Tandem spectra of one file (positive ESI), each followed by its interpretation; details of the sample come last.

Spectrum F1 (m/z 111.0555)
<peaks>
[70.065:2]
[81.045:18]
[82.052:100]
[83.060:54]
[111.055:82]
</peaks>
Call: Ion C5H7N2O+, likely [M+H]+ of C5H6N2O; structure open. Likely class: Azoles. Estimated probability 1.00. RT = 157 s.
Candidates for C5H6N2O [M+H]+, with the chance of each: 0.54 Imidazole-4-acetaldehyde, O=CCc1c[nH]cn1 | 0.46 something else
Assigned peaks: 81.045 C4H5N2+ loss of CH2O | 83.060 C4H7N2+ loss of CO | 111.055 precursor

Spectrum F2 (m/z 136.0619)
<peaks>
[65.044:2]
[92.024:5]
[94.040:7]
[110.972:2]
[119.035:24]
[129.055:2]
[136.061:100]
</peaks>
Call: Composition C5H6N5+; not identified further. Likely class: Imidazopyrimidines. Estimated probability 1.00. RT = 158 s.
Assigned peaks: 92.024 C4H2N3+ loss of CH4N2 | 94.040 C4H4N3+ loss of CH2N2 | 119.035 C5H3N4+ loss of NH3 | 136.061 precursor

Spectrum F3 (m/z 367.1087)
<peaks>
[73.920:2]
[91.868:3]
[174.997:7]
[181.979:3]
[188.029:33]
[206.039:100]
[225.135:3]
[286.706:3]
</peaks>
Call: Unknown. RT = 159 s

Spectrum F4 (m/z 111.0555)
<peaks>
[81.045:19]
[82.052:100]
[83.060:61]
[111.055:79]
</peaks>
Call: Ion C5H7N2O+, likely [M+H]+ of C5H6N2O; structure open. Likely class: Azoles. Estimated probability 1.00. RT = 162 s.
Candidates for C5H6N2O [M+H]+, with the chance of each: 0.54 Imidazole-4-acetaldehyde, O=CCc1c[nH]cn1 | 0.46 something else
Assigned peaks: 81.045 C4H5N2+ loss of CH2O | 83.060 C4H7N2+ loss of CO | 111.055 precursor

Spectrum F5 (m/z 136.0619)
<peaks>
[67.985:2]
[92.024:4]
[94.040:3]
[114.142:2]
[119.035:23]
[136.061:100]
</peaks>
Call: Composition C5H6N5+; not identified further. Likely class: Imidazopyrimidines. Estimated probability 1.00. RT = 163 s.
Assigned peaks: 92.024 C4H2N3+ loss of CH4N2 | 94.040 C4H4N3+ loss of CH2N2 | 119.035 C5H3N4+ loss of NH3 | 136.061 precursor

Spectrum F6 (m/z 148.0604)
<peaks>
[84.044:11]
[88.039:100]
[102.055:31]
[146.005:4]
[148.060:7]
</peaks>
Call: Ion C5H10NO4+, likely [M+H]+ of C5H9NO4; structure open. Likely class: Carboxylic acids and derivatives. Estimated probability 0.96. RT = 165 s.
Candidates for C5H9NO4 [M+H]+, with the chance of each: 0.49 glutamic acid, NC(CCC(=O)O)C(=O)O | 0.08 CC(N)(CC(=O)O)C(=O)O | 0.07 3-Aminopentanedioic acid, NC(CC(=O)O)CC(=O)O | 0.03 N-methyl-d-aspartic acid, CNC(CC(=O)O)C(=O)O | 0.33 something else
Assigned peaks: 84.044 C4H6NO+ loss of CH2O2 + H2O | 88.039 C3H6NO2+ loss of C2H4O2 | 102.055 C4H8NO2+ loss of CH2O2 | 148.060 precursor

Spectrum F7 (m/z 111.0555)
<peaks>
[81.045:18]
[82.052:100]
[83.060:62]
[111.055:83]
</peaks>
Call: Ion C5H7N2O+, likely [M+H]+ of C5H6N2O; structure open. Likely class: Azoles. Estimated probability 1.00. RT = 167 s.
Candidates for C5H6N2O [M+H]+, with the chance of each: 0.54 Imidazole-4-acetaldehyde, O=CCc1c[nH]cn1 | 0.46 something else
Assigned peaks: 81.045 C4H5N2+ loss of CH2O | 83.060 C4H7N2+ loss of CO | 111.055 precursor

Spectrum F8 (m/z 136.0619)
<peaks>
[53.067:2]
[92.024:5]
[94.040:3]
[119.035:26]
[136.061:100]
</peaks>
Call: Composition C5H6N5+; not identified further. Likely class: Imidazopyrimidines. Estimated probability 1.00. RT = 168 s.
Assigned peaks: 92.024 C4H2N3+ loss of CH4N2 | 94.040 C4H4N3+ loss of CH2N2 | 119.035 C5H3N4+ loss of NH3 | 136.061 precursor

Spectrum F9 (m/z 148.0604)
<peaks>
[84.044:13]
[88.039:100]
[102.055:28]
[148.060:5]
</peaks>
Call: Ion C5H10NO4+, likely [M+H]+ of C5H9NO4; structure open. Likely class: Carboxylic acids and derivatives. Estimated probability 0.97. RT = 169 s.
Candidates for C5H9NO4 [M+H]+, with the chance of each: 0.50 glutamic acid, NC(CCC(=O)O)C(=O)O | 0.08 CC(N)(CC(=O)O)C(=O)O | 0.07 3-Aminopentanedioic acid, NC(CC(=O)O)CC(=O)O | 0.03 N-methyl-d-aspartic acid, CNC(CC(=O)O)C(=O)O | 0.32 something else
Assigned peaks: 84.044 C4H6NO+ loss of CH2O2 + H2O | 88.039 C3H6NO2+ loss of C2H4O2 | 102.055 C4H8NO2+ loss of CH2O2 | 148.060 precursor

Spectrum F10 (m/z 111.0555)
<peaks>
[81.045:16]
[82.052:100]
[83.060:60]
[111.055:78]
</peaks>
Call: Ion C5H7N2O+, likely [M+H]+ of C5H6N2O; structure open. Likely class: Azoles. Estimated probability 1.00. RT = 173 s.
Candidates for C5H6N2O [M+H]+, with the chance of each: 0.54 Imidazole-4-acetaldehyde, O=CCc1c[nH]cn1 | 0.46 something else
Assigned peaks: 81.045 C4H5N2+ loss of CH2O | 83.060 C4H7N2+ loss of CO | 111.055 precursor

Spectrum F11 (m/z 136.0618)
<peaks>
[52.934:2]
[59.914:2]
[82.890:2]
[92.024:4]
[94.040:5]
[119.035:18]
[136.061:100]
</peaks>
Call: Composition C5H6N5+; not identified further. Likely class: Imidazopyrimidines. Estimated probability 1.00. RT = 173 s.
Assigned peaks: 92.024 C4H2N3+ loss of CH4N2 | 94.040 C4H4N3+ loss of CH2N2 | 119.035 C5H3N4+ loss of NH3 | 136.061 precursor

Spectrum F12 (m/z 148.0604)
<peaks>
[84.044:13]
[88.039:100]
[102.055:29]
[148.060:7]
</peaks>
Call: Ion C5H10NO4+, likely [M+H]+ of C5H9NO4; structure open. Estimated probability 0.97. RT = 174 s.
Candidates for C5H9NO4 [M+H]+, with the chance of each: 0.50 glutamic acid, NC(CCC(=O)O)C(=O)O | 0.08 CC(N)(CC(=O)O)C(=O)O | 0.07 3-Aminopentanedioic acid, NC(CC(=O)O)CC(=O)O | 0.03 N-methyl-d-aspartic acid, CNC(CC(=O)O)C(=O)O | 0.32 something else
Assigned peaks: 84.044 C4H6NO+ loss of CH2O2 + H2O | 88.039 C3H6NO2+ loss of C2H4O2 | 102.055 C4H8NO2+ loss of CH2O2 | 148.060 precursor

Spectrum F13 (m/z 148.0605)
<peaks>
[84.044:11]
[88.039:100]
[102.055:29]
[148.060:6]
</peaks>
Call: Ion C5H10NO4+, likely [M+H]+ of C5H9NO4; structure open. Likely class: Carboxylic acids and derivatives. Estimated probability 0.97. RT = 180 s.
Candidates for C5H9NO4 [M+H]+, with the chance of each: 0.50 glutamic acid, NC(CCC(=O)O)C(=O)O | 0.08 CC(N)(CC(=O)O)C(=O)O | 0.07 3-Aminopentanedioic acid, NC(CC(=O)O)CC(=O)O | 0.03 N-methyl-d-aspartic acid, CNC(CC(=O)O)C(=O)O | 0.32 something else
Assigned peaks: 84.044 C4H6NO+ loss of CH2O2 + H2O | 88.039 C3H6NO2+ loss of C2H4O2 | 102.055 C4H8NO2+ loss of CH2O2 | 148.060 precursor

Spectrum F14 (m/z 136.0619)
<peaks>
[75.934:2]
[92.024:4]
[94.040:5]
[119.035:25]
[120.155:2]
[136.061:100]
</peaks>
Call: Composition C5H6N5+; not identified further. Likely class: Imidazopyrimidines. Estimated probability 1.00. RT = 183 s.
Assigned peaks: 92.024 C4H2N3+ loss of CH4N2 | 94.040 C4H4N3+ loss of CH2N2 | 119.035 C5H3N4+ loss of NH3 | 136.061 precursor

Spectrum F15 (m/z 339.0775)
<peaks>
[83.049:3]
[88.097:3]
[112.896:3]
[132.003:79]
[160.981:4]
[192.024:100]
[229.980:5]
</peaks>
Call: Unknown. RT = 186 s

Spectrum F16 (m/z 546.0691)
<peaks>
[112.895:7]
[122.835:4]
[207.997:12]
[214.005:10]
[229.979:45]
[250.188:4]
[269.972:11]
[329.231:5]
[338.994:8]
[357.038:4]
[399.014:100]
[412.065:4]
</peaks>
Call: No confident match or formula. RT = 188 s

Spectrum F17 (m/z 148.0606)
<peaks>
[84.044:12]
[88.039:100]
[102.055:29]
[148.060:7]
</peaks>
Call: Ion C5H10NO4+, likely [M+H]+ of C5H9NO4; structure open. Likely class: Carboxylic acids and derivatives. Estimated probability 0.97. RT = 190 s.
Candidates for C5H9NO4 [M+H]+, with the chance of each: 0.50 glutamic acid, NC(CCC(=O)O)C(=O)O | 0.08 CC(N)(CC(=O)O)C(=O)O | 0.07 3-Aminopentanedioic acid, NC(CC(=O)O)CC(=O)O | 0.03 N-methyl-d-aspartic acid, CNC(CC(=O)O)C(=O)O | 0.32 something else
Assigned peaks: 84.044 C4H6NO+ loss of CH2O2 + H2O | 88.039 C3H6NO2+ loss of C2H4O2 | 102.055 C4H8NO2+ loss of CH2O2 | 148.060 precursor

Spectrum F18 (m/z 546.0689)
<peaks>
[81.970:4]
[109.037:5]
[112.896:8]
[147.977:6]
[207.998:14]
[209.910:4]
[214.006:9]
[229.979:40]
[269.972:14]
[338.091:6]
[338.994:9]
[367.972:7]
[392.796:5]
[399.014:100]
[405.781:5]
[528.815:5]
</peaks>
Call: Not annotated. RT = 193 s

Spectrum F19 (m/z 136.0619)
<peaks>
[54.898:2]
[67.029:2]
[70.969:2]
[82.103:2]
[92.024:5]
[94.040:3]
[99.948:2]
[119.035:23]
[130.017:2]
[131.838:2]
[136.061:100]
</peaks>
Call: Composition C5H6N5+; not identified further. Estimated probability 1.00. RT = 194 s.
Assigned peaks: 67.029 C3H3N2+ loss of C2H3N3 | 92.024 C4H2N3+ loss of CH4N2 | 94.040 C4H4N3+ loss of CH2N2 | 119.035 C5H3N4+ loss of NH3 | 136.061 precursor

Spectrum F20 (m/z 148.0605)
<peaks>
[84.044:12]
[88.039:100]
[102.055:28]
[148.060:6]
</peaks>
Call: Ion C5H10NO4+, likely [M+H]+ of C5H9NO4; structure open. Likely class: Carboxylic acids and derivatives. Estimated probability 0.97. RT = 195 s.
Candidates for C5H9NO4 [M+H]+, with the chance of each: 0.50 glutamic acid, NC(CCC(=O)O)C(=O)O | 0.08 CC(N)(CC(=O)O)C(=O)O | 0.07 3-Aminopentanedioic acid, NC(CC(=O)O)CC(=O)O | 0.03 N-methyl-d-aspartic acid, CNC(CC(=O)O)C(=O)O | 0.32 something else
Assigned peaks: 84.044 C4H6NO+ loss of CH2O2 + H2O | 88.039 C3H6NO2+ loss of C2H4O2 | 102.055 C4H8NO2+ loss of CH2O2 | 148.060 precursor

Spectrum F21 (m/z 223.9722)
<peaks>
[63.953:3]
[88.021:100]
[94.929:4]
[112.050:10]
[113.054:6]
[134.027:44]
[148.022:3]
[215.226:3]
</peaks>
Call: No confident match or formula. RT = 198 s

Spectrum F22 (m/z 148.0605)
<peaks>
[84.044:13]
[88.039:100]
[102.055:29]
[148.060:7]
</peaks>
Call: Ion C5H10NO4+, likely [M+H]+ of C5H9NO4; structure open. Likely class: Carboxylic acids and derivatives. Estimated probability 0.97. RT = 201 s.
Candidates for C5H9NO4 [M+H]+, with the chance of each: 0.50 glutamic acid, NC(CCC(=O)O)C(=O)O | 0.08 CC(N)(CC(=O)O)C(=O)O | 0.07 3-Aminopentanedioic acid, NC(CC(=O)O)CC(=O)O | 0.03 N-methyl-d-aspartic acid, CNC(CC(=O)O)C(=O)O | 0.32 something else
Assigned peaks: 84.044 C4H6NO+ loss of CH2O2 + H2O | 88.039 C3H6NO2+ loss of C2H4O2 | 102.055 C4H8NO2+ loss of CH2O2 | 148.060 precursor

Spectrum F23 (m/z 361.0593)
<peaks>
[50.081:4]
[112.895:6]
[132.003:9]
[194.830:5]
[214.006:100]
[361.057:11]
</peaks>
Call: Unassigned. RT = 204 s

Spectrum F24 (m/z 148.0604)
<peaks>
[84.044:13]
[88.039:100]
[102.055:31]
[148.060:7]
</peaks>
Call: Ion C5H10NO4+, likely [M+H]+ of C5H9NO4; structure open. Likely class: Carboxylic acids and derivatives. Estimated probability 0.97. RT = 206 s.
Candidates for C5H9NO4 [M+H]+, with the chance of each: 0.50 glutamic acid, NC(CCC(=O)O)C(=O)O | 0.08 CC(N)(CC(=O)O)C(=O)O | 0.07 3-Aminopentanedioic acid, NC(CC(=O)O)CC(=O)O | 0.03 N-methyl-d-aspartic acid, CNC(CC(=O)O)C(=O)O | 0.32 something else
Assigned peaks: 84.044 C4H6NO+ loss of CH2O2 + H2O | 88.039 C3H6NO2+ loss of C2H4O2 | 102.055 C4H8NO2+ loss of CH2O2 | 148.060 precursor

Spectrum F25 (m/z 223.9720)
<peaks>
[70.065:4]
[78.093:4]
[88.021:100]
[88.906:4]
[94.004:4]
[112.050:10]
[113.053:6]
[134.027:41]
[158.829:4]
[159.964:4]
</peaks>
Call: Unknown. RT = 208 s

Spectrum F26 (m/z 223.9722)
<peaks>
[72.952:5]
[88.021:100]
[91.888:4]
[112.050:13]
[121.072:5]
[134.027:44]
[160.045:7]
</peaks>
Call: Unassigned. RT = 214 s

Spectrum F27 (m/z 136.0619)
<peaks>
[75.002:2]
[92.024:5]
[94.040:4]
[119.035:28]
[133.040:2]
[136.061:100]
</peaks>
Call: Composition C5H6N5+; not identified further. Likely class: Imidazopyrimidines. Estimated probability 1.00. RT = 215 s.
Assigned peaks: 92.024 C4H2N3+ loss of CH4N2 | 94.040 C4H4N3+ loss of CH2N2 | 119.035 C5H3N4+ loss of NH3 | 136.061 precursor

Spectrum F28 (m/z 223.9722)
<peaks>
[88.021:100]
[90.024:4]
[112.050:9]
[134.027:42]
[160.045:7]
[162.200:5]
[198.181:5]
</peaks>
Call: Not annotated. RT = 219 s

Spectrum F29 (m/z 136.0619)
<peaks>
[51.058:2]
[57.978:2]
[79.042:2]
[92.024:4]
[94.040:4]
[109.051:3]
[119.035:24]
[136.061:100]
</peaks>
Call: Composition C5H6N5+; not identified further. Estimated probability 1.00. RT = 220 s.
Assigned peaks: 92.024 C4H2N3+ loss of CH4N2 | 94.040 C4H4N3+ loss of CH2N2 | 109.051 C4H5N4+ loss of HCN | 119.035 C5H3N4+ loss of NH3 | 136.061 precursor

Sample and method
Instrument: Thermo Fusion
Sample: material: metabolite standards; method: positive ion mode; run type: standard
Data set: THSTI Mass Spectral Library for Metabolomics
Keywords: metabolomics, standards
Accession: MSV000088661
